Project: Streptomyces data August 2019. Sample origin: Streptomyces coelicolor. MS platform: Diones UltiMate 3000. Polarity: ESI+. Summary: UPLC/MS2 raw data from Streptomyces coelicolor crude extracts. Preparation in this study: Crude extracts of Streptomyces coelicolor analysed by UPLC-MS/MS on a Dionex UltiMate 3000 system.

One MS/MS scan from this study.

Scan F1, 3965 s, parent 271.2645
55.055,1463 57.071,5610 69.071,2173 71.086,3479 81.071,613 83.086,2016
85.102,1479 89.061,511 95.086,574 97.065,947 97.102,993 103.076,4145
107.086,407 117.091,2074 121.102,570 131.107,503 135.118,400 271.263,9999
Ion C17H35O2+, likely [M+H]+ of C17H34O2; structure open. Class: Fatty Acyls.
Structure candidates for C17H34O2 [M+H]+, most likely first: 0.38 Methyl hexadecanoate, CCCCCCCCCCCCCCCC(=O)OC | 0.62 none of these
